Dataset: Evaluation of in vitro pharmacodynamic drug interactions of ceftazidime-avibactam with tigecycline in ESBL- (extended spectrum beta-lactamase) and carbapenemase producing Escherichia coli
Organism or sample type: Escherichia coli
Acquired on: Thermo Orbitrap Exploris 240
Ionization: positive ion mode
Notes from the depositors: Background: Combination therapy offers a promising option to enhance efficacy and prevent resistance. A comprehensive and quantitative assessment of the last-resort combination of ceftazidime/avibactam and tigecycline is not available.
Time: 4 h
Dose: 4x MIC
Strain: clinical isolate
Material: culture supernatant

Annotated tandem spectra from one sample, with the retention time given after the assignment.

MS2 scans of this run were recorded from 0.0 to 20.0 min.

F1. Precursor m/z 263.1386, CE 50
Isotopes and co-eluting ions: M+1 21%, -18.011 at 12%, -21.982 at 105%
(70.0650, 999) C4H8N+ (C10H11NO3 lost)|(86.0966, 61) C5H12N+ (C9H7NO3 lost)|(164.9197, 61)|(176.7901, 58)|(56.0157, 56)|(61.9063, 44)
Call: Likely formula C14H18N2O3 ([M+H]+, ion C14H19N2O3+). (p = 0.97). Observed at 8.55 min.
Chance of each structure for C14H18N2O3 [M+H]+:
Prolylyphenylalanine, O=C(O)C(Cc1ccccc1)NC(=O)C1CCCN1 30%
not listed 70%

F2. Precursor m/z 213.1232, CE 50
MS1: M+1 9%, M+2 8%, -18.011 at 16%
(70.0651, 999) C4H8N+ (C6H9NO3 lost)|(58.0651, 214) C3H8N+ (C7H9NO3 lost)|(213.1242, 142) C10H17N2O3+ precursor|(116.0711, 89) C5H10NO2+ (C5H7NO lost)|(100.0394, 88) C4H6NO2+ (C6H11NO lost)|(109.0527, 76)
(167.0879, 68)|(72.0807, 67) C4H10N+ (C6H7NO3 lost)|(175.9213, 66)|(68.0497, 63) C4H6N+ (C6H11NO3 lost)|(186.9296, 63)
Call: Likely formula C10H16N2O3 ([M+H]+, ion C10H17N2O3+). Likely class: Carboxylic acids and derivatives. (p = 0.95). Observed at 7.71 min.
Chance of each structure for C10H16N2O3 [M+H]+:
Pro-Pro, O=C(O)C1CCCN1C(=O)C1CCCN1 49%
not listed 51%

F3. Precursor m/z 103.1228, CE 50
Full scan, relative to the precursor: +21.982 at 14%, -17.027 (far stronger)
(86.0965, 999) C5H12N+ (NH3 lost)|(58.0650, 861) C3H8N+ (C2H7N lost)|(77.0382, 778)|(98.0532, 513)
Call: Likely formula C5H14N2 ([M+H]+, ion C5H15N2+). Likely class: Organonitrogen compounds. (p = 0.98). Observed at 6.89 min.
Chance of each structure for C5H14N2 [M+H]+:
Dimethylaminopropylamine, CN(C)CCCN 25%
Cadaverine, NCCCCCN 4%
not listed 71%

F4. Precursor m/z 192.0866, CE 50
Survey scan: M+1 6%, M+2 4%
(146.0818, 999) C6H12NO3+ (CH2O2 lost)|(88.0392, 796) C3H6NO2+ (C4H8O3 lost)|(57.0336, 689) C3H5O+ (C4H9NO4 lost)|(146.0967, 619)|(164.0635, 446)
Call: Composition C7H14NO5+; not identified further. (p = 0.97). Observed at 8.85 min.

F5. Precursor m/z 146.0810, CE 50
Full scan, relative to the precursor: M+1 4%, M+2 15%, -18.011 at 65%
(57.0335, 999) C3H5O+ (C3H7NO2 lost)|(146.0811, 869) C6H12NO3+ precursor|(56.0496, 317) C3H6N+ (C3H6O3 lost)|(100.0213, 193)|(43.0178, 187) C2H3O+ (C4H9NO2 lost)|(42.0206, 167)
(123.9468, 154)|(137.9222, 147)|(46.9741, 145)
Call: Composition C6H12NO3+; not identified further. (p = 0.99). Observed at 8.00 min.

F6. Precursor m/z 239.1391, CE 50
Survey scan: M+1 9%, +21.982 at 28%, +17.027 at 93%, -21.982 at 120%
(98.0600, 999) C5H8NO+ (C7H11NO2 lost)|(70.0652, 479) C4H8N+ (C8H11NO3 lost)|(126.0556, 434) C6H8NO2+ (C6H11NO lost)|(220.9060, 348)|(178.0591, 330)|(96.9679, 321)
(152.8639, 304)
Call: Composition C12H19N2O3+; not identified further. (p = 0.99). Observed at 7.40 min.
Chance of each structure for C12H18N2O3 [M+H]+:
O=C1CCCN1CC(=O)N1CC(O)(C2CC2)C1 13%
not listed 87%

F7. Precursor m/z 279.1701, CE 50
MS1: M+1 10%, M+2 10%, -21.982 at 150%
(120.0807, 999) C8H10N+ (C7H13NO3 lost)|(70.0649, 959) C4H8N+|(86.0964, 879) C5H12N+ (C10H11NO3 lost)|(154.9966, 603)|(146.9673, 535)|(75.0291, 521)
Call: Likely formula C15H22N2O3 ([M+H]+, ion C15H23N2O3+). Likely class: Carboxylic acids and derivatives. (p = 0.94). Observed at 6.87 min.
Chance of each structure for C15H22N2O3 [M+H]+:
H-Leu-Phe-OH, CC(C)CC(N)C(=O)NC(Cc1ccccc1)C(=O)O 4%
H-Ile-Phe, CCC(C)C(N)C(=O)NC(Cc1ccccc1)C(=O)O 4%
Phenylalanylisoleucine, CCC(C)C(NC(=O)C(N)Cc1ccccc1)C(=O)O 4%
H-Phe-Leu-OH, CC(C)CC(NC(=O)C(N)Cc1ccccc1)C(=O)O 4%
not listed 84%

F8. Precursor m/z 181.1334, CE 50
(70.0651, 999) C4H8N+ (C6H9NO lost)|(84.0444, 479) C4H6NO+ (C6H11N lost)|(181.1327, 441) C10H17N2O+ precursor|(153.1385, 372) C9H17N2+ (CO lost)|(49.0115, 280)
Call: Composition C10H17N2O+; not identified further. (p = 1.00). Observed at 7.84 min.

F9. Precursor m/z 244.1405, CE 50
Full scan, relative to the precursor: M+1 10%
(185.0919, 999) C8H13N2O3+ (CH5N3 lost)|(155.0816, 444) C7H11N2O2+ (C2H7N3O lost)|(244.1423, 267) C9H18N5O3+ precursor|(98.0604, 248) C5H8NO+ (C4H10N4O2 lost)|(157.0967, 236) C7H13N2O2+ (C2H5N3O lost)|(70.0650, 198) C4H8N+ (C5H10N4O3 lost)
(140.0707, 180) C7H10NO2+ (C2H8N4O lost)|(84.0809, 152) C5H10N+ (C4H8N4O3 lost)|(53.9301, 137)
Call: Likely formula C9H17N5O3 ([M+H]+, ion C9H18N5O3+). (p = 0.94). Observed at 8.91 min.

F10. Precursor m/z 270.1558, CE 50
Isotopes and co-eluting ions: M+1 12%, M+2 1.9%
(211.1075, 999) C10H15N2O3+ (CH5N3 lost)|(270.1557, 307) C11H20N5O3+ precursor|(141.0658, 224) C6H9N2O2+ (C5H11N3O lost)|(165.1017, 168) C9H13N2O+ (C2H7N3O2 lost)|(86.0599, 142) C4H8NO+ (C7H12N4O2 lost)|(183.1131, 108) C9H15N2O2+ (C2H5N3O lost)
(225.1599, 81)|(98.0600, 80) C5H8NO+ (C6H12N4O2 lost)|(112.0758, 71) C6H10NO+ (C5H10N4O2 lost)|(210.1240, 66) C10H16N3O2+ (CH4N2O lost)|(84.0808, 65) C5H10N+ (C6H10N4O3 lost)|(70.0651, 53) C4H8N+
(86.0963, 49) C5H12N+ (C6H8N4O3 lost)|(85.0391, 38)|(120.0802, 33)|(68.0495, 31)
Call: Likely formula C11H19N5O3 ([M+H]+, ion C11H20N5O3+). (p = 0.95). Observed at 7.16 min.
Chance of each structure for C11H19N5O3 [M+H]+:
N=C(N)NCCCC1NC(=O)C2CC(O)CN2C1=O (in silico) 20%
not listed 80%

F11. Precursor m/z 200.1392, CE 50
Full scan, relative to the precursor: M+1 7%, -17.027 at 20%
(99.0555, 999) C4H7N2O+ (C5H11NO lost)|(183.1130, 621) C9H15N2O2+ (NH3 lost)|(84.0807, 619) C5H10N+ (C4H8N2O2 lost)|(71.0602, 304) C3H7N2+ (C6H11NO2 lost)|(155.1172, 298) C8H15N2O+ (CH3NO lost)|(112.0756, 182) C6H10NO+ (C3H8N2O lost)
Call: Composition C9H18N3O2+; not identified further. (p = 0.99). Observed at 7.21 min.
Chance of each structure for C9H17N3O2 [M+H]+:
3-(4-aminobutyl)-6-methylpiperazine-2,5-dione, CC1NC(=O)C(CCCCN)NC1=O 27%
not listed 73%

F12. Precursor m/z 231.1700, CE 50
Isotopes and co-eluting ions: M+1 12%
(74.0599, 999) C3H8NO+ (C8H15NO2 lost)|(86.0965, 360) C5H12N+ (C6H11NO3 lost)|(212.8145, 274)|(55.9878, 209)
Call: Composition C11H23N2O3+; not identified further. (p = 0.94). Observed at 7.81 min.

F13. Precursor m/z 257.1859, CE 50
(98.0963, 999) C6H12N+ (C7H13NO3 lost)|(98.0600, 566) C5H8NO+ (C8H17NO2 lost)|(70.0647, 373) C4H8N+ (C9H17NO3 lost)|(112.1120, 309) C7H14N+ (C6H11NO3 lost)|(84.0810, 132) C5H10N+ (C8H15NO3 lost)|(126.0549, 100) C6H8NO2+ (C7H17NO lost)
(134.1461, 86)|(210.9136, 76)
Call: Composition C13H25N2O3+; not identified further. (p = 0.97). Observed at 7.50 min.

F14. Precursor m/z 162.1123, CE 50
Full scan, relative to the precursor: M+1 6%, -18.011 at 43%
(162.1124, 999) C7H16NO3+ precursor|(103.0391, 712) C4H7O3+ (C3H9N lost)|(60.0807, 656) C3H10N+ (C4H6O3 lost)|(43.0178, 340) C2H3O+ (C5H13NO2 lost)|(85.0283, 322) C4H5O2+ (C3H11NO lost)|(102.0911, 180) C5H12NO+ (C2H4O2 lost)
(133.8797, 87)
Call: Composition C7H16NO3+; not identified further. (p = 1.00). Observed at 7.61 min.

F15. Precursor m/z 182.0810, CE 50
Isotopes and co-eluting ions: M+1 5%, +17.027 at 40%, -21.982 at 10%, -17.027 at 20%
(136.0757, 999) C8H10NO+ tyrosine immonium|(109.0758, 672)|(91.0537, 571) C7H7+ benzyl/tropylium|(123.0445, 538) C7H7O2+ (C2H5NO lost)|(119.0497, 494) C8H7O+ (CH5NO2 lost)|(95.0598, 391)
Call: C9H11NO3, seen as [M+H]+; assigned to Tyrosine, NC(Cc1ccc(O)cc1)C(=O)O. (p = 0.91). Observed at 7.21 min.
Chance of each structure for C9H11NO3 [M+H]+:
Tyrosine, NC(Cc1ccc(O)cc1)C(=O)O 91%
not listed 9%

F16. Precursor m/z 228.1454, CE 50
(169.0972, 999) C8H13N2O2+ (CH5N3 lost)|(141.1022, 579) C7H13N2O+ (C2H5N3O lost)|(98.0600, 538) C5H8NO+ (C4H10N4O lost)|(99.0554, 263) C4H7N2O+ (C5H11N3O lost)|(211.1445, 241)|(228.1455, 222) C9H18N5O2+ precursor
(84.0808, 156) C5H10N+ (C4H8N4O2 lost)|(72.0809, 139) C4H10N+ (C5H8N4O2 lost)|(60.0556, 138)|(70.0651, 114) C4H8N+ (C5H10N4O2 lost)|(127.0865, 95) C6H11N2O+ (C3H7N3O lost)|(112.0752, 92) C6H10NO+ (C3H8N4O lost)
(99.0920, 89) C5H11N2+ (C4H7N3O2 lost)|(183.1495, 78)|(69.0194, 64)
Call: Likely formula C9H17N5O2 ([M+H]+, ion C9H18N5O2+). Likely class: Carboxylic acids and derivatives. (p = 0.99). Observed at 6.71 min.

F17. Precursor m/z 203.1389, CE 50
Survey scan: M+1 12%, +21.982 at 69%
(112.1118, 999) C7H14N+ (C2H5NO3 lost)|(84.0808, 627) C5H10N+ (C4H9NO3 lost)|(86.0965, 548) C5H12N+ (C4H7NO3 lost)|(129.1387, 381) C7H17N2+ (C2H2O3 lost)|(58.0650, 173) C3H8N+ (C6H11NO3 lost)|(185.1031, 153)
(132.0999, 153)|(99.9605, 147)|(142.1121, 143)
Call: Composition C9H19N2O3+; not identified further. (p = 1.00). Observed at 6.93 min.

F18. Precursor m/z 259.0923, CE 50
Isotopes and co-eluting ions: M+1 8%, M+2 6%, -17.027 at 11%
(84.0443, 999) C4H6NO+ (C6H9NO5 lost)|(130.0500, 175) C5H8NO3+ (C5H7NO3 lost)|(148.0605, 98) C5H10NO4+ (C5H5NO2 lost)|(56.0494, 76) C3H6N+|(254.0739, 49)
Call: Composition C10H15N2O6+; not identified further. (p = 1.00). Observed at 8.97 min.
Chance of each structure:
.gamma.-Glutamyl-L-glutamic Acid, NC(CCC(=O)NC(CCC(=O)O)C(=O)O)C(=O)O as [M+H-H2O]+ 16%
PyroGlu-Glu, O=C(O)CCC(NC(=O)C1CCC(=O)N1)C(=O)O as [M+H]+ 10%
not listed 74%

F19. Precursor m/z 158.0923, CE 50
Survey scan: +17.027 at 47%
(112.0869, 999) C5H10N3+ (CH2O2 lost)|(70.0650, 927) C4H8N+ (C2H4N2O2 lost)|(158.0927, 859) C6H12N3O2+ precursor|(112.1119, 682)|(56.0496, 161) C3H6N+ (C3H6N2O2 lost)
Call: Likely formula C6H11N3O2 ([M+H]+, ion C6H12N3O2+). (p = 0.97). Observed at 7.05 min.

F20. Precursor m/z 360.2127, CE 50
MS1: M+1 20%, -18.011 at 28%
(86.0964, 999) C5H12N+|(72.0808, 514) C4H10N+|(215.1398, 508) C10H19N2O3+ (C6H11NO3 lost)|(69.0702, 413) C5H9+|(325.1808, 373)
Call: Composition C16H30N3O6+; not identified further. (p = 0.91). Observed at 6.95 min.
Chance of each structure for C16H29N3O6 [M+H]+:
Ile-Glu-Val, CCC(C)C(N)C(=O)NC(CCC(=O)O)C(=O)NC(C(=O)O)C(C)C 18%
Ile-Val-Glu, CCC(C)C(N)C(=O)NC(C(=O)NC(CCC(=O)O)C(=O)O)C(C)C 15%
Val-Ile-Glu, CCC(C)C(NC(=O)C(N)C(C)C)C(=O)NC(CCC(=O)O)C(=O)O 8%
CC(=O)NC(CO)C(=O)NC(C(=O)NC(C(=O)O)C(C)C)C(C)(C)C 7%
COC(=O)CC(NC(=O)C(N)CC(C)C)C(=O)NC(C(=O)O)C(C)C (in silico) 3%
not listed 49%

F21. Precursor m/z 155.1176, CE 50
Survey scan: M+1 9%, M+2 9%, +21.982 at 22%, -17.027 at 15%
(86.0965, 999) C5H12N+ (C3H3NO lost)|(84.0807, 780) C5H10N+ (C3H5NO lost)|(57.9672, 458)|(109.1460, 421)|(43.0322, 411)
Call: Composition C8H15N2O+; not identified further. (p = 0.97). Observed at 6.89 min.

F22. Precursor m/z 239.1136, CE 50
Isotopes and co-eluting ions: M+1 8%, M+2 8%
(110.0710, 999) C5H8N3+ (C5H7NO3 lost)|(122.0713, 668) C6H8N3+ (C4H7NO3 lost)|(98.0603, 667) C5H8NO+ (C5H7N3O2 lost)|(195.0879, 659) C8H11N4O2+ (C2H4O lost)|(167.0918, 420) C7H11N4O+ (C3H4O2 lost)|(239.1125, 337) C10H15N4O3+ precursor
(178.0613, 192) C8H8N3O2+ (C2H7NO lost)
Call: Composition C10H15N4O3+; not identified further. (p = 0.98). Observed at 6.51 min.
Chance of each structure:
Thr-His, CC(O)C(N)C(=O)NC(Cc1cnc[nH]1)C(=O)O as [M+H-H2O]+ 8%
CC(O)C1NC(=O)C(Cc2cnc[nH]2)NC1=O as [M+H]+ (in silico) 4%
Histidylthreonine, CC(O)C(NC(=O)C(N)Cc1c[nH]cn1)C(=O)O as [M+H-H2O]+ 3%
not listed 85%

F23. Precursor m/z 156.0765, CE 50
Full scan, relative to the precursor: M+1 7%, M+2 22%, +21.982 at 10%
(110.0715, 999) C5H8N3+ histidine immonium|(83.0606, 214) C4H7N2+ (*Cc1c[nH]cn1)|(95.0596, 140) C5H7N2+ (CH3NO2 lost)
Call: C6H9N3O2, seen as [M+H]+; assigned to histidine, NC(Cc1c[nH]cn1)C(=O)O. Likely class: Carboxylic acids and derivatives. (p = 0.95). Observed at 6.84 min.
Chance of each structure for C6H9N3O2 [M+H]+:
histidine, NC(Cc1c[nH]cn1)C(=O)O 95%
not listed 5%

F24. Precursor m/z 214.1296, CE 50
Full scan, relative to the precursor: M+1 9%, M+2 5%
(155.0813, 999) C7H11N2O2+ (CH5N3 lost)|(127.0865, 441) C6H11N2O+ (C2H5N3O lost)|(98.0599, 310) C5H8NO+ (C3H8N4O lost)|(214.1305, 279) C8H16N5O2+ precursor|(85.0396, 254) C3H5N2O+ (C5H11N3O lost)|(70.0652, 165) C4H8N+ (C4H8N4O2 lost)
Call: Likely formula C8H15N5O2 ([M+H]+, ion C8H16N5O2+). (p = 0.99). Observed at 7.84 min.
Chance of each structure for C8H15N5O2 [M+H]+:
2-[3-[(2S)-3,6-dioxopiperazin-2-yl]propyl]guanidine, NC(N)=NCCCC1NC(=O)CNC1=O 46%
not listed 54%

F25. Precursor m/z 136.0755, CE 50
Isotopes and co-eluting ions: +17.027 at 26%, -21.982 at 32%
(91.0540, 999) C7H7+ (CH3NO lost)|(136.0759, 313) C8H10NO+ precursor|(119.0490, 293) C8H7O+ (NH3 lost)|(118.0642, 121) C8H8N+ (H2O lost)
Call: Composition C8H10NO+; not identified further. Possibly formed in the source. (p = 1.00). Observed at 7.58 min.
